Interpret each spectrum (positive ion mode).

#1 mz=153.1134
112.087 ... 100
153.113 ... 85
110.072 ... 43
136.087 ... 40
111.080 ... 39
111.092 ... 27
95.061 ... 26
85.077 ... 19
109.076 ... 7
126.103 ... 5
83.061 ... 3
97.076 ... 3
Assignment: Ion formula C7H13N4+; adduct and structure open. (p = 1.00). RT 409 s.
Peak formulas, by exact mass: 153.113 C7H13N4+ (precursor); 136.087 C7H10N3+ (NH3 lost); 126.103 C6H12N3+ (HCN lost); 112.087 C5H10N3+ (C2H3N lost); 111.092 C6H11N2+ (CH2N2 lost); 110.072 C5H8N3+ (C2H5N lost); 109.076 C6H9N2+ (CH4N2 lost); 95.061 C5H7N2+ (C2H6N2 lost); 85.077 C4H9N2+ (C3H4N2 lost)

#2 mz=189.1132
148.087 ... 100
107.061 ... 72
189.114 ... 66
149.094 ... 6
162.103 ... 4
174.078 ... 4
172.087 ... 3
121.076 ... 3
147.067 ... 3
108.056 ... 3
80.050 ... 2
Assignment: Ion formula C10H13N4+; adduct and structure open. (p = 0.99). RT 454 s.
Peak formulas, by exact mass: 189.114 C10H13N4+ (precursor); 148.087 C8H10N3+ (C2H3N lost); 107.061 C6H7N2+ (C4H6N2 lost)

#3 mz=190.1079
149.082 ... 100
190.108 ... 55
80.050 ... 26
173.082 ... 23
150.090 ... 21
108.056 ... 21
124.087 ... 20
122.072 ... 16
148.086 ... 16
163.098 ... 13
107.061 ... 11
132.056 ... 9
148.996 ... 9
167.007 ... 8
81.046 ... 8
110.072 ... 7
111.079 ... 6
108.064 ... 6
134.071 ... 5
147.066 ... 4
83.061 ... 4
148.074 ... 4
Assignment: Ion formula C9H12N5+; adduct and structure open. (p = 0.99). RT 441 s.
Peak formulas, by exact mass: 190.108 C9H12N5+ (precursor); 173.082 C9H9N4+ (NH3 lost); 163.098 C8H11N4+ (HCN lost); 150.090 C7H10N4+•; 149.082 C7H9N4+ (C2H3N lost); 134.071 C7H8N3+ (C2H4N2 lost); 132.056 C7H6N3+ (C2H6N2 lost); 124.087 C6H10N3+ (C3H2N2 lost); 122.072 C6H8N3+ (C3H4N2 lost); 110.072 C5H8N3+ (C4H4N2 lost); 108.056 C5H6N3+ (C4H6N2 lost); 107.061 C6H7N2+ (C3H5N3 lost); 83.061 C4H7N2+; 81.046 C4H5N2+; 80.050 C5H6N+

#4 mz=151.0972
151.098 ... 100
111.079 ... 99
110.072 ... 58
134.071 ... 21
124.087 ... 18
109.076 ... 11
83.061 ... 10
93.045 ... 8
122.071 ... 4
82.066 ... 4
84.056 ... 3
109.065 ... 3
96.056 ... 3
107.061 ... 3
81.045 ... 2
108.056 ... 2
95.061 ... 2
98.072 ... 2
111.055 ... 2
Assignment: Ion formula C7H11N4+; adduct and structure open. (p = 0.99). RT 422 s.
Peak formulas, by exact mass: 151.098 C7H11N4+ (precursor); 134.071 C7H8N3+ (NH3 lost); 124.087 C6H10N3+ (HCN lost); 122.071 C6H8N3+ (CH3N lost); 110.072 C5H8N3+ (C2H3N lost); 109.076 C6H9N2+ (CH2N2 lost); 93.045 C5H5N2+ (C2H6N2 lost); 83.061 C4H7N2+ (C3H4N2 lost)

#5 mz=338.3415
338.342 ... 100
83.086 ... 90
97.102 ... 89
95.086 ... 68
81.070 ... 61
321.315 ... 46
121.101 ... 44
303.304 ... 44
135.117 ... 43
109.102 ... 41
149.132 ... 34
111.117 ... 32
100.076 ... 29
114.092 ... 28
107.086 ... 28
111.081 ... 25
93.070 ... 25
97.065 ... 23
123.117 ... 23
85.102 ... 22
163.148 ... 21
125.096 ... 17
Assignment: Ion formula C22H44NO+; adduct and structure open. Likely class: Fatty Acyls. (p = 1.00). RT 403 s.
Peak formulas, by exact mass: 338.342 C22H44NO+ (precursor); 321.315 C22H41O+ (NH3 lost); 303.304 C22H39+ (H2O + NH3 lost); 163.148 C12H19+; 149.132 C11H17+; 135.117 C10H15+; 125.096 C8H13O+; 123.117 C9H15+; 121.101 C9H13+; 114.092 C6H12NO+; 111.117 C8H15+; 111.081 C7H11O+; 109.102 C8H13+; 107.086 C8H11+; 100.076 C5H10NO+; 97.102 C7H13+; 97.065 C6H9O+; 95.086 C7H11+; 93.070 C7H9+; 85.102 C6H13+; 83.086 C6H11+; 81.070 C6H9+

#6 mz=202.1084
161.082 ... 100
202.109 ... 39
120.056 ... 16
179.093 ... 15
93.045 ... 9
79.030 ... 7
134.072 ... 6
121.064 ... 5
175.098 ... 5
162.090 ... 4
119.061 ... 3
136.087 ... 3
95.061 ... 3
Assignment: Ion formula C10H12N5+; adduct and structure open. (p = 0.99). RT 414 s.
Peak formulas, by exact mass: 202.109 C10H12N5+ (precursor); 175.098 C9H11N4+ (HCN lost); 161.082 C8H9N4+ (C2H3N lost); 134.072 C7H8N3+ (C3H4N2 lost); 120.056 C6H6N3+ (C4H6N2 lost); 93.045 C5H5N2+; 79.030 C4H3N2+

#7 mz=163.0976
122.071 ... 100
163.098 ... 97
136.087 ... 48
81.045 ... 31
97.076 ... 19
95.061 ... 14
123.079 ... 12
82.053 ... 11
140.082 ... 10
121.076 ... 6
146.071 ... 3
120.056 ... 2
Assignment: Ion formula C8H11N4+; adduct and structure open. (p = 1.00). RT 431 s.
Peak formulas, by exact mass: 163.098 C8H11N4+ (precursor); 136.087 C7H10N3+ (HCN lost); 123.079 C6H9N3+•; 122.071 C6H8N3+ (C2H3N lost); 121.076 C7H9N2+ (CH2N2 lost); 97.076 C5H9N2+ (C3H2N2 lost); 95.061 C5H7N2+ (C3H4N2 lost); 81.045 C4H5N2+ (C4H6N2 lost)

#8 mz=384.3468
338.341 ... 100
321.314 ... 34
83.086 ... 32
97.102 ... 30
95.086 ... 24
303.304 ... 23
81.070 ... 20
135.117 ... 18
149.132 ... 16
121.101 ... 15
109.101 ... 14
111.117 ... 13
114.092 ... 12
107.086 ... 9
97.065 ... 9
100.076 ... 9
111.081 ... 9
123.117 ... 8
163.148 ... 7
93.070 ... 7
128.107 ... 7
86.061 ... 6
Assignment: Ion C23H46NO3+, likely [M+H]+ of C23H45NO3; structure open. (p = 0.98). RT 402 s.
Peak formulas, by exact mass: 338.341 C22H44NO+ (CH2O2 lost); 303.304 C22H39+ (CH7NO3 lost); 163.148 C12H19+; 149.132 C11H17+; 135.117 C10H15+; 128.107 C7H14NO+; 123.117 C9H15+; 121.101 C9H13+; 114.092 C6H12NO+; 111.117 C8H15+; 111.081 C7H11O+; 109.101 C8H13+; 107.086 C8H11+; 100.076 C5H10NO+; 97.102 C7H13+; 97.065 C6H9O+; 95.086 C7H11+; 93.070 C7H9+; 86.061 C4H8NO+; 83.086 C6H11+; 81.070 C6H9+
Structure candidates for C23H45NO3 [M+H]+, most likely first: 23-amino-23-oxotricosanoic acid, NC(=O)CCCCCCCCCCCCCCCCCCCCCC(=O)O (0.14); something else (0.86)

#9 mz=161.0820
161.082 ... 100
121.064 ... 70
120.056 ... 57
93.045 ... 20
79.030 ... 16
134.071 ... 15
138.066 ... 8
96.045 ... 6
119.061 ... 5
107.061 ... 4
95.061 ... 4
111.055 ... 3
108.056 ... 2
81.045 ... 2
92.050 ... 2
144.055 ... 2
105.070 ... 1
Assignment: Ion formula C8H9N4+; adduct and structure open. (p = 1.00). RT 464 s.
Peak formulas, by exact mass: 161.082 C8H9N4+ (precursor); 134.071 C7H8N3+ (HCN lost); 121.064 C6H7N3+•; 120.056 C6H6N3+ (C2H3N lost); 119.061 C7H7N2+ (CH2N2 lost); 107.061 C6H7N2+ (C2H2N2 lost); 95.061 C5H7N2+ (C3H2N2 lost); 93.045 C5H5N2+ (C3H4N2 lost); 79.030 C4H3N2+ (C4H6N2 lost)

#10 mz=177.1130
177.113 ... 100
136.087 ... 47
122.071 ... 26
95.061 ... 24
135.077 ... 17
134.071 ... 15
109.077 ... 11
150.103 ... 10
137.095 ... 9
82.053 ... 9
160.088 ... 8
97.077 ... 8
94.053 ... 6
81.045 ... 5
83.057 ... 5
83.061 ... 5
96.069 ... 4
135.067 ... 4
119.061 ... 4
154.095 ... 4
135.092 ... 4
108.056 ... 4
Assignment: Ion formula C9H13N4+; adduct and structure open. (p = 1.00). RT 440 s.
Peak formulas, by exact mass: 177.113 C9H13N4+ (precursor); 160.088 C9H10N3+ (NH3 lost); 150.103 C8H12N3+ (HCN lost); 137.095 C7H11N3+•; 136.087 C7H10N3+ (C2H3N lost); 135.092 C8H11N2+ (CH2N2 lost); 135.067 C6H7N4+ (C3H6 lost); 134.071 C7H8N3+ (C2H5N lost); 122.071 C6H8N3+ (C3H5N lost); 119.061 C7H7N2+ (C2H6N2 lost); 109.077 C6H9N2+ (C3H4N2 lost); 108.056 C5H6N3+ (C4H7N lost); 97.077 C5H9N2+ (C4H4N2 lost); 95.061 C5H7N2+ (C4H6N2 lost); 94.053 C5H6N2+•; 83.061 C4H7N2+ (C5H6N2 lost); 81.045 C4H5N2+ (C5H8N2 lost)

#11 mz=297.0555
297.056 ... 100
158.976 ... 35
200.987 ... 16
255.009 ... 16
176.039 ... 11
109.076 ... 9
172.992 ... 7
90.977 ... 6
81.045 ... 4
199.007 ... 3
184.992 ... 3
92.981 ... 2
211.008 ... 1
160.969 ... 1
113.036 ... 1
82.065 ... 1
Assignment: Level 2: imazalil | C14H14Cl2N2O | [M+H]+ | C=CCOC(Cn1ccnc1)c1ccc(Cl)cc1Cl. Belongs to Benzenoids / Benzene and substituted derivatives. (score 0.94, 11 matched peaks). RT 482 s.
Peak formulas, by exact mass: 297.056 C14H15Cl2N2O+ (precursor); 255.009 C11H9Cl2N2O+ (C3H6 lost); 211.008 C11H9Cl2+ (C3H6N2O lost); 200.987 C9H7Cl2O+ (C5H8N2 lost); 184.992 C9H7Cl2+; 176.039 C11H9Cl+•; 172.992 C8H7Cl2+; 158.976 C7H5Cl2+; 109.076 C6H9N2+; 82.065 C5H8N+; 81.045 C4H5N2+ (piece *Cn1ccnc1)

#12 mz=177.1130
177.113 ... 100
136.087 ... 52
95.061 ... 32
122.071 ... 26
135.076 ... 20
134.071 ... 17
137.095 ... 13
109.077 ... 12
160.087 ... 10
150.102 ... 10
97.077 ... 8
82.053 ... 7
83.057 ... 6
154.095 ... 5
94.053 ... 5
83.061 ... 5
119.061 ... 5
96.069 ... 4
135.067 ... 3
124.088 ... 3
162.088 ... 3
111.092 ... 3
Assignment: Ion formula C9H13N4+; adduct and structure open. (p = 1.00). RT 461 s.
Peak formulas, by exact mass: 177.113 C9H13N4+ (precursor); 160.087 C9H10N3+ (NH3 lost); 150.102 C8H12N3+ (HCN lost); 137.095 C7H11N3+•; 136.087 C7H10N3+ (C2H3N lost); 135.067 C6H7N4+ (C3H6 lost); 134.071 C7H8N3+ (C2H5N lost); 124.088 C6H10N3+ (C3H3N lost); 122.071 C6H8N3+ (C3H5N lost); 119.061 C7H7N2+ (C2H6N2 lost); 111.092 C6H11N2+ (C3H2N2 lost); 109.077 C6H9N2+ (C3H4N2 lost); 97.077 C5H9N2+ (C4H4N2 lost); 95.061 C5H7N2+ (C4H6N2 lost); 83.061 C4H7N2+ (C5H6N2 lost)

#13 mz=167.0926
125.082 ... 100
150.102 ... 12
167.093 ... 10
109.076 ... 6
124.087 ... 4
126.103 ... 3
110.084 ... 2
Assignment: Ion C7H11N4O+, likely [M+H]+ of C7H10N4O; structure open. Likely class: Organonitrogen compounds. (p = 0.91). RT 429 s.
Peak formulas, by exact mass: 167.093 C7H11N4O+ (precursor); 125.082 C5H9N4+ (C2H2O lost); 109.076 C6H9N2+ (CH2N2O lost)
Structure candidates for C7H10N4O [M+H]+, most likely first: CC(=O)Nc1nc(C)nc(C)n1 (in silico) (0.09); CC(=O)Nc1nnc(C)c(C)n1 (in silico) (0.05); N-(4-amino-2-methylpyrimidin-5-yl)acetamide, CC(=O)Nc1cnc(C)nc1N (0.04); something else (0.82)

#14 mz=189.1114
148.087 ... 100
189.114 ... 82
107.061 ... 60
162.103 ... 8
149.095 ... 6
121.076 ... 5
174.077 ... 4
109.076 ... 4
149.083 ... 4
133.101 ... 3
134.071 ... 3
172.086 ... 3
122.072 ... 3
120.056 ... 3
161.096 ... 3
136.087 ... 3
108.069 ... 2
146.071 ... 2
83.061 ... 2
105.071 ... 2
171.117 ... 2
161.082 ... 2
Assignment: Ion formula C10H13N4+; adduct and structure open. (p = 0.92). RT 399 s.
Peak formulas, by exact mass: 189.114 C10H13N4+ (precursor); 162.103 C9H12N3+ (HCN lost); 148.087 C8H10N3+ (C2H3N lost); 121.076 C7H9N2+ (C3H4N2 lost); 109.076 C6H9N2+ (C4H4N2 lost); 107.061 C6H7N2+ (C4H6N2 lost)

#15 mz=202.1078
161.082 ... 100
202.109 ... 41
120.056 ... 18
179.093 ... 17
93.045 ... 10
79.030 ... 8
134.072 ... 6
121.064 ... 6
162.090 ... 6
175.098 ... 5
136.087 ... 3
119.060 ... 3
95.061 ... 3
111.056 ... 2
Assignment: Ion formula C10H12N5+; adduct and structure open. (p = 1.00). RT 392 s.
Peak formulas, by exact mass: 202.109 C10H12N5+ (precursor); 175.098 C9H11N4+ (HCN lost); 161.082 C8H9N4+ (C2H3N lost); 134.072 C7H8N3+ (C3H4N2 lost); 120.056 C6H6N3+ (C4H6N2 lost); 93.045 C5H5N2+; 79.030 C4H3N2+

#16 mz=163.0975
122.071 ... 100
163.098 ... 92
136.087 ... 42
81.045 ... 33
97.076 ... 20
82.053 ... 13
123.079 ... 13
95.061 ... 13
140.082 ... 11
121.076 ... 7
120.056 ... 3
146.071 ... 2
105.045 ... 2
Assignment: Ion formula C8H11N4+; adduct and structure open. (p = 1.00). RT 394 s.
Peak formulas, by exact mass: 163.098 C8H11N4+ (precursor); 136.087 C7H10N3+ (HCN lost); 123.079 C6H9N3+•; 122.071 C6H8N3+ (C2H3N lost); 121.076 C7H9N2+ (CH2N2 lost); 97.076 C5H9N2+ (C3H2N2 lost); 95.061 C5H7N2+ (C3H4N2 lost); 81.045 C4H5N2+ (C4H6N2 lost)

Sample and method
MS platform: Q Exactive
Sample metadata: run type: blank; method: after instrument restart
Title: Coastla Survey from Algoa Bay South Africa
